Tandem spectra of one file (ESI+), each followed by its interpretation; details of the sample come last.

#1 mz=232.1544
main peaks (> 10 %): 62.060 [C2H8NO+ (loss of C9H14O3)], 170.118 [C9H16NO2+ (loss of C2H6O2)], 196.134 [C11H18NO2+ (loss of 2 H2O)], 214.144 [C11H20NO3+ (loss of H2O)], 215.147
other peaks (≤ 10 %): 55.055, 72.081 [C4H10N+ (loss of C7H12O4)], 86.096 [C5H12N+ (loss of C6H10O4)], 97.101 [C7H13+ (loss of C4H9NO4)], 107.086, 124.112 [C8H14N+ (loss of C3H8O4)], 125.096 [C8H13O+ (loss of C3H9NO3)], 138.092, 156.102, 188.128, 197.137, 215.128, 232.154 [C11H22NO4+ (precursor)]
-> The ion is C11H22NO4+. RT 151 s.

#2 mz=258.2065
main peaks (> 10 %): 240.196 [C14H26NO2+ (loss of H2O)], 258.206 [C14H28NO3+ (precursor)]
other peaks (≤ 10 %): 58.066, 70.065 [C4H8N+ (loss of C10H20O3)], 81.070 [C6H9+ (loss of C8H19NO3)], 91.888, 95.086, 210.113, 222.185 [C14H24NO+ (loss of 2 H2O)], 223.189, 241.199
-> Ion C14H28NO3+, likely [M+H]+ of C14H27NO3; structure open. RT 151 s.
Chance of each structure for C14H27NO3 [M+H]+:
  CC1NC(CCCCCCCC(=O)O)CCC1O, p=21%
  other, p=79%

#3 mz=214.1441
main peaks (> 10 %): 88.076 [C4H10NO+ (loss of C7H10O2)], 100.112 [C6H14N+ (loss of C5H6O3)], 105.070 [C8H9+ (loss of C3H11NO3)], 124.113 [C8H14N+ (loss of C3H6O3)], 196.134 [C11H18NO2+ (loss of H2O)], 214.144 [C11H20NO3+ (precursor)]
other peaks (≤ 10 %): 55.055 [C4H7+ (loss of C7H13NO3)], 62.060 [C2H8NO+ (loss of C9H12O2)], 70.065 [C4H8N+ (loss of C7H12O3)], 72.081 [C4H10N+ (loss of C7H10O3)], 79.054 [C6H7+ (loss of C5H13NO3)], 81.070 [C6H9+ (loss of C5H11NO3)], 84.960, 86.097 [C5H12N+ (loss of C6H8O3)], 93.070 [C7H9+ (loss of C4H11NO3)], 95.086 [C7H11+ (loss of C4H9NO3)], 97.065 [C6H9O+ (loss of C5H11NO2)], 97.101 [C7H13+ (loss of C4H7NO3)], 107.086 [C8H11+ (loss of C3H9NO3)], 109.101, 111.080 [C7H11O+ (loss of C4H9NO2)], 121.101 [C9H13+ (loss of C2H7NO3)], 123.080 [C8H11O+ (loss of C3H9NO2)], 133.101 [C10H13+ (loss of CH7NO3)], 135.117 [C10H15+ (loss of CH5NO3)], 137.097 [C9H13O+ (loss of C2H7NO2)], 138.100, 168.102, 169.086 [C9H13O3+ (loss of C2H7N)], 169.170, 170.118 [C9H16NO2+ (loss of C2H4O)], 192.977, 196.169, 197.118, 197.137, 204.934
-> The ion is C11H20NO3+. RT 152 s.

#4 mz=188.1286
main peaks (> 10 %): 110.060 [C6H8NO+ (loss of C3H10O2)], 110.097 [C7H12N+ (loss of C2H6O3)], 138.092 [C8H12NO+ (loss of CH6O2)], 140.107 [C8H14NO+ (loss of CH4O2)], 156.102 [C8H14NO2+ (loss of CH4O)], 170.118 [C9H16NO2+ (loss of H2O)]
other peaks (≤ 10 %): 55.055, 69.070 [C5H9+ (loss of C4H9NO3)], 82.065, 83.086 [C6H11+ (loss of C3H7NO3)], 93.070, 95.086 [C7H11+ (loss of C2H7NO3)], 96.044 [C5H6NO+ (loss of C4H12O2)], 96.081 [C6H10N+ (loss of C3H8O3)], 97.065, 111.081 [C7H11O+ (loss of C2H7NO2)], 111.100, 125.096 [C8H13O+ (loss of CH5NO2)], 126.091, 139.076, 139.095, 153.091, 157.105, 171.121
-> Ion C9H18NO3+, likely [M+H]+ of C9H17NO3; structure open. RT 155 s.

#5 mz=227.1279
main peaks (> 10 %): 121.101 [C9H13+ (loss of C3H6O4)], 122.105, 163.112 [C11H15O+ (loss of CH2O2 + H2O)], 181.123 [C11H17O2+ (loss of CH2O2)], 191.107 [C12H15O2+ (loss of 2 H2O)], 227.128 [C12H19O4+ (precursor)]
other peaks (≤ 10 %): 90.977, 119.086 [C9H11+ (loss of C3H8O4)], 131.086, 133.102, 135.117 [C10H15+ (loss of C2H4O4)], 145.101, 149.096 [C10H13O+ (loss of C2H6O3)], 164.115, 180.102, 182.126, 192.110, 209.117 [C12H17O3+ (loss of H2O)]
-> The ion is C12H19O4+. RT 155 s.

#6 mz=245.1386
main peaks (> 10 %): 121.101 [C9H13+ (loss of C3H8O5)], 122.105, 163.112 [C11H15O+ (loss of CH6O4)], 181.123 [C11H17O2+ (loss of CH2O2 + H2O)], 191.107 [C12H15O2+ (loss of 3 H2O)], 227.128 [C12H19O4+ (loss of H2O)]
other peaks (≤ 10 %): 72.081, 119.086 [C9H11+ (loss of C3H10O5)], 131.086, 135.117 [C10H15+ (loss of C2H6O5)], 145.101 [C11H13+ (loss of CH8O5)], 146.118, 149.096 [C10H13O+ (loss of C2H8O4)], 164.115, 167.107, 192.110, 209.117 [C12H17O3+ (loss of 2 H2O)], 228.131
-> Ion C12H21O5+, likely [M+H]+ of C12H20O5; structure open. RT 155 s.

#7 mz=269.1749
main peaks (> 10 %): 81.070 [C6H9+ (loss of C9H16O4)], 95.086 [C7H11+ (loss of C8H14O4)], 107.086 [C8H11+ (loss of C7H14O4)], 133.101 [C10H13+ (loss of C5H12O4)], 135.081 [C9H11O+ (loss of C6H14O3)], 179.107 [C11H15O2+ (loss of C4H10O2)], 197.118 [C11H17O3+ (loss of C4H8O)], 233.154 [C15H21O2+ (loss of 2 H2O)], 269.175 [C15H25O4+ (precursor)]
other peaks (≤ 10 %): 93.070 [C7H9+ (loss of C8H16O4)], 95.049 [C6H7O+ (loss of C9H18O3)], 105.070 [C8H9+ (loss of C7H16O4)], 109.101 [C8H13+ (loss of C7H12O4)], 115.076 [C6H11O2+ (loss of C9H14O2)], 119.086 [C9H11+ (loss of C6H14O4)], 121.101 [C9H13+ (loss of C6H12O4)], 131.086 [C10H11+ (loss of C5H14O4)], 135.117 [C10H15+ (loss of C5H10O4)], 145.101 [C11H13+ (loss of C4H12O4)], 147.117 [C11H15+ (loss of C4H10O4)], 149.133 [C11H17+ (loss of C4H8O4)], 151.112 [C10H15O+ (loss of C5H10O3)], 159.117 [C12H15+ (loss of C3H10O4)], 163.148 [C12H19+ (loss of C3H6O4)], 173.133 [C13H17+ (loss of C2H8O4)], 175.112 [C12H15O+ (loss of C3H10O3)], 180.110, 187.148 [C14H19+ (loss of CH6O4)], 191.143 [C13H19O+ (loss of C2H6O3)], 193.123 [C12H17O2+ (loss of C3H8O2)], 195.138 [C12H19O2+ (loss of C3H6O2)], 198.121, 205.159 [C14H21O+ (loss of CH2O2 + H2O)], 215.143 [C15H19O+ (loss of 3 H2O)], 223.169 [C14H23O2+ (loss of CH2O2)], 251.164 [C15H23O3+ (loss of H2O)]
-> Ion C15H25O4+, likely [M+H]+ of C15H24O4; structure open. RT 156 s.

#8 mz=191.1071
main peaks (> 10 %): 67.055 [C5H7+ (loss of C7H8O2)], 79.054 [C6H7+ (loss of C6H8O2)], 91.054 [C7H7+ (loss of C5H8O2)], 91.888, 93.070 [C7H9+ (loss of C5H6O2)], 105.070 [C8H9+ (loss of C4H6O2)], 105.963, 107.086 [C8H11+ (loss of C4H4O2)], 119.086 [C9H11+ (loss of C3H4O2)], 128.019, 131.086 [C10H11+ (loss of C2H4O2)], 133.101 [C10H13+ (loss of C2H2O2)], 135.117 [C10H15+ (loss of C2O2)], 139.983, 145.101 [C11H13+ (loss of CH2O2)], 146.060, 147.117 [C11H15+ (loss of CO2)], 149.096 [C10H13O+ (loss of C2H2O)], 163.112 [C11H15O+ (loss of CO)], 164.115, 167.977, 191.107 [C12H15O2+ (precursor)]
other peaks (≤ 10 %): 81.070 [C6H9+ (loss of C6H6O2)], 107.049 [C7H7O+ (loss of C5H8O)], 109.065 [C7H9O+ (loss of C5H6O)], 110.009, 121.102 [C9H13+ (loss of C3H2O2)], 129.070 [C10H9+ (loss of C2H6O2)], 132.913, 133.065 [C9H9O+ (loss of C3H6O)], 136.121, 146.105, 149.953, 158.898, 164.071, 173.096 [C12H13O+ (loss of H2O)]
-> The ion is C12H15O2+. RT 156 s.

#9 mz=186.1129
main peaks (> 10 %): 83.086 [C6H11+ (loss of C3H5NO3)], 126.092 [C7H12NO+ (loss of C2H4O2)], 138.092 [C8H12NO+ (loss of CH4O2)], 186.113 [C9H16NO3+ (precursor)]
other peaks (≤ 10 %): 55.055 [C4H7+ (loss of C5H9NO3)], 98.097, 109.065, 110.097 [C7H12N+ (loss of C2H4O3)], 111.081, 127.095, 140.107, 156.102 [C8H14NO2+ (loss of CH2O)], 163.940, 170.118
-> Ion C9H16NO3+, likely [M+H]+ of C9H15NO3; structure open. RT 157 s.

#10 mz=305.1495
main peaks (> 10 %): 160.076 [C10H10NO+ (loss of C6H11NO3)], 161.079, 287.139 [C16H19N2O3+ (loss of H2O)]
other peaks (≤ 10 %): 70.065 [C4H8N+], 90.977, 101.060, 112.087, 154.086, 164.071, 269.129 [C16H17N2O2+ (loss of 2 H2O)], 288.143
-> Ion C16H21N2O4+, likely [M+H]+ of C16H20N2O4; structure open. RT 157 s.
Chance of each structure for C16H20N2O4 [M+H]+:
  O=C(O)CCCCC(=O)NCCc1c[nH]c2ccc(O)cc12 (in silico), p=20%
  other, p=80%

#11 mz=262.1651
main peaks (> 10 %): 121.101 [C9H13+ (loss of C3H11NO5)], 122.105, 160.133 [C8H18NO2+ (loss of C4H6O3)], 163.112 [C11H15O+ (loss of CH9NO4)], 181.122 [C11H17O2+ (loss of CH7NO3)], 191.107 [C12H15O2+ (loss of H9NO3)], 209.117 [C12H17O3+ (loss of 2 H2O + NH3)], 227.128 [C12H19O4+ (loss of H2O + NH3)], 228.132
other peaks (≤ 10 %): 74.060, 84.044, 86.097, 91.889, 93.070, 119.086 [C9H11+ (loss of C3H13NO5)], 135.117, 145.102, 149.096 [C10H13O+ (loss of C2H11NO4)], 155.107, 161.137, 164.115, 169.086, 173.096, 182.126, 187.145, 192.111, 210.121, 217.086, 244.155 [C12H22NO4+ (loss of H2O)], 245.081, 262.166 [C12H24NO5+ (precursor)]
-> The ion is C12H24NO5+. RT 157 s.

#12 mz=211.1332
main peaks (> 10 %): 69.070 [C5H9+ from *CC=CCC], 93.070 [C7H9+ (loss of C5H10O3)], 133.101 [C10H13+ (loss of C2H6O3)], 134.105, 135.117, 147.117 [C11H15+ (loss of CH2O2 + H2O)], 151.112 [C10H15O+ from *C1CCC(=O)C1CC=CCC], 155.070 [C8H11O3+ from *CC1C(=O)CCC1CC(=O)O], 175.112 [C12H15O+ (loss of 2 H2O)], 193.123 [C12H17O2+ (loss of H2O)], 211.133 [C12H19O3+ (precursor)]
other peaks (≤ 10 %): 57.070 [C4H9+ from *C=CCC], 67.055 [C5H7+ (loss of C7H12O3)], 79.054 [C6H7+ (loss of C6H12O3)], 81.070 [C6H9+ (loss of C6H10O3)], 83.049 [C5H7O+ (loss of C7H12O2)], 85.065 [C5H9O+ (loss of C7H10O2)], 91.054 [C7H7+ (loss of C5H12O3)], 95.049 [C6H7O+ (loss of C6H12O2)], 105.070 [C8H9+ (loss of C4H10O3)], 107.086 [C8H11+ (loss of C4H8O3)], 109.065 [C7H9O+ (loss of C5H10O2)], 109.101 [C8H13+ (loss of C4H6O3)], 119.086 [C9H11+ (loss of C3H8O3)], 121.101 [C9H13+ (loss of C3H6O3)], 123.117 [C9H15+ (loss of C3H4O3)], 125.060 [C7H9O2+ (loss of C5H10O)], 131.086 [C10H11+ (loss of C2H8O3)], 137.060 [C8H9O2+ (loss of C4H10O)], 148.120, 149.096 [C10H13O+ (loss of C2H6O2)], 151.076 [C9H11O2+ (loss of C3H8O)], 152.115, 165.128 [C11H17O+ (loss of CH2O2)], 194.126, 195.138
-> Level 2: Jasmonic acid | C12H18O3 | [M+H]+ | CCC=CCC1C(=O)CCC1CC(=O)O Stereochemistry is not determined. RT 158 s.

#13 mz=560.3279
main peaks (> 10 %): 69.034 [C4H5O+], 87.044 [C4H7O2+], 89.060 [C4H9O2+], 99.044 [C5H7O2+], 111.044 [C6H7O2+], 133.086 [C6H13O3+], 155.070 [C8H11O3+]
other peaks (≤ 10 %): 73.029 [C3H5O2+], 81.034, 83.049 [C5H7O+], 85.029, 90.063, 95.049, 100.048, 107.070, 125.060 [C7H9O2+], 129.055 [C6H9O3+], 131.071 [C6H11O3+], 134.090, 137.060 [C8H9O2+], 151.097, 173.081 [C8H13O4+], 175.097, 177.112 [C8H17O4+], 195.123, 239.149, 287.148, 305.160, 543.300
-> Ion C24H50NO13+, likely [M+NH4]+ of C24H46O13; structure open. RT 159 s.

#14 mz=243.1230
main peaks (> 10 %): 119.086 [C9H11+ (loss of C3H8O5)], 121.101 [C9H13+ (loss of C3H6O5)], 133.102 [C10H13+ (loss of C2H6O5)], 137.096 [C9H13O+ (loss of C3H6O4)], 145.102 [C11H13+ (loss of CH6O5)], 147.081 [C10H11O+ (loss of C2H8O4)], 149.096 [C10H13O+ (loss of C2H6O4)], 156.102, 161.096 [C11H13O+ (loss of CH6O4)], 163.112 [C11H15O+ (loss of CH4O4)], 165.091 [C10H13O2+ (loss of C2H6O3)], 167.107 [C10H15O2+ (loss of C2H4O3)], 174.113, 179.107 [C11H15O2+ (loss of CH2O2 + H2O)], 180.110, 189.091 [C12H13O2+ (loss of 3 H2O)], 207.102 [C12H15O3+ (loss of 2 H2O)], 209.117, 225.112 [C12H17O4+ (loss of H2O)]
other peaks (≤ 10 %): 70.065, 71.049 [C4H7O+ (loss of C8H12O4)], 83.086 [C6H11+ (loss of C6H8O5)], 86.096, 91.054 [C7H7+ (loss of C5H12O5)], 93.070 [C7H9+ (loss of C5H10O5)], 107.086 [C8H11+ (loss of C4H8O5)], 117.070 [C9H9+ (loss of C3H10O5)], 120.089, 125.060 [C7H9O2+ (loss of C5H10O3)], 131.086 [C10H11+ (loss of C2H8O5)], 162.100, 166.095, 181.122 [C11H17O2+ (loss of CH2O3)], 191.107, 194.118, 227.128
-> Ion C12H19O5+, likely [M+H]+ of C12H18O5; structure open. RT 160 s.

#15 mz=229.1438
main peaks (> 10 %): 69.070 [C5H9+ (loss of C7H12O4)], 105.070 [C8H9+ (loss of C4H12O4)], 107.086 [C8H11+ (loss of C4H10O4)], 109.065 [C7H9O+ (loss of C5H12O3)], 133.102 [C10H13+ (loss of C2H8O4)], 134.105, 147.117 [C11H15+ (loss of CH6O4)], 151.112 [C10H15O+ (loss of C2H6O3)], 152.115, 155.070 [C8H11O3+ (loss of C4H10O)], 175.112 [C12H15O+ (loss of 3 H2O)], 193.123 [C12H17O2+ (loss of 2 H2O)], 211.133 [C12H19O3+ (loss of H2O)]
other peaks (≤ 10 %): 55.055 [C4H7+ (loss of C8H14O4)], 70.065, 72.081, 81.070 [C6H9+ (loss of C6H12O4)], 86.097, 91.054 [C7H7+ (loss of C5H14O4)], 93.070 [C7H9+ (loss of C5H12O4)], 95.086 [C7H11+ (loss of C5H10O4)], 119.086 [C9H11+ (loss of C3H10O4)], 121.101 [C9H13+ (loss of C3H8O4)], 123.081 [C8H11O+ (loss of C4H10O3)], 126.092, 127.076, 131.086 [C10H11+ (loss of C2H10O4)], 135.117 [C10H15+ (loss of C2H6O4)], 137.060, 151.075, 165.128 [C11H17O+ (loss of CH2O2 + H2O)], 182.081, 184.134, 194.118, 194.126, 212.137
-> Ion C12H21O4+, likely [M+H]+ of C12H20O4; structure open. RT 160 s.
Chance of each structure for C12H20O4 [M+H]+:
  11-hydroxy-9,10-dihydrojasmonic acid, CC(O)CCCC1C(=O)CCC1CC(=O)O, p=9%
  12-hydroxy-9,10-dihydrojasmonic acid, O=C(O)CC1CCC(=O)C1CCCCCO, p=6%
  CCC(O)CCC1C(=O)CCC1CC(=O)O (in silico), p=3%
  other, p=82%

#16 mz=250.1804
main peaks (> 10 %): 55.055 [C4H7+ (loss of C11H17NO2)], 101.060 [C5H9O2+ (loss of C10H15N)], 150.128 [C10H16N+ (loss of C5H8O2)], 250.180 [C15H24NO2+ (precursor)]
other peaks (≤ 10 %): 59.050 [C3H7O+ (loss of C12H17NO)], 83.049 [C5H7O+ (loss of C10H17NO)], 151.131
-> The ion is C15H24NO2+. RT 161 s.

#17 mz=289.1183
main peaks (> 10 %): 90.977, 134.081 [C5H12NO3+ (loss of C10H5NO)], 229.097 [C13H13N2O2+ (loss of C2H4O2)], 230.106 [C13H14N2O2+•], 254.175, 271.108 [C15H15N2O3+ (loss of H2O)], 289.118 [C15H17N2O4+ (precursor)]
other peaks (≤ 10 %): 62.060 [C2H8NO+], 67.055 [C5H7+], 70.065 [C4H8N+], 71.049 [C4H7O+], 81.033 [C5H5O+], 86.096 [C5H12N+], 88.076 [C4H10NO+], 101.060 [C5H9O2+ (loss of C10H8N2O2)], 116.071 [C5H10NO2+ (loss of C10H7NO2)], 123.080 [C8H11O+ (loss of C7H6N2O3)], 128.071 [C6H10NO2+ (loss of C9H7NO2)], 156.066 [C7H10NO3+ (loss of C8H7NO)], 157.069, 167.107, 169.086 [C9H13O3+ (loss of C6H4N2O)], 220.935, 225.123, 226.143, 226.180, 237.909, 243.113 [C14H15N2O2+ (loss of CH2O2)], 244.097 [C14H14NO3+ (loss of CH3NO)], 245.081 [C14H13O4+ (loss of CH4N2)], 245.129 [C14H17N2O2+ (loss of CO2)], 248.900, 271.153, 272.111, 272.149, 272.186
-> Ion C15H17N2O4+, likely [M+H]+ of C15H16N2O4; structure open. RT 162 s.
Chance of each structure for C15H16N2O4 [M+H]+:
  O=C(O)CCc1cc2[nH]c(=O)c(=O)[nH]c2c2c1CCCC2, p=16%
  C=C1C2=C(C(=O)C(C)=C(OC)C2=O)N2CC3C(N3C)C12O, p=7%
  other, p=77%

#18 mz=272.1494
main peaks (> 10 %): 110.060 [C6H8NO+ (loss of C7H14O4)], 124.076 [C7H10NO+ (loss of C6H12O4)], 138.055 [C7H8NO2+ (loss of C6H14O3)], 152.071 [C8H10NO2+ (loss of C5H12O3)], 170.081 [C8H12NO3+ (loss of C5H10O2)], 180.066, 198.077 [C9H12NO4+ (loss of C4H10O)], 208.097 [C11H14NO3+ (loss of C2H8O2)], 209.081 [C11H13O4+ (loss of C2H9NO)], 226.107 [C11H16NO4+ (loss of C2H6O)], 227.111
other peaks (≤ 10 %): 81.070, 84.081, 86.097, 90.977, 101.060, 109.065, 125.060, 125.079, 134.060 [C8H8NO+ (loss of C5H14O4)], 135.045, 136.076 [C8H10NO+ (loss of C5H12O4)], 153.074, 162.055, 166.086 [C9H12NO2+ (loss of C4H10O3)], 175.112, 177.055, 180.102, 181.069, 182.082, 191.070 [C11H11O3+ (loss of C2H11NO2)], 198.113, 210.084, 219.066, 237.076, 272.150 [C13H22NO5+ (precursor)]
-> Ion C13H22NO5+, likely [M+H]+ of C13H21NO5; structure open. RT 163 s.

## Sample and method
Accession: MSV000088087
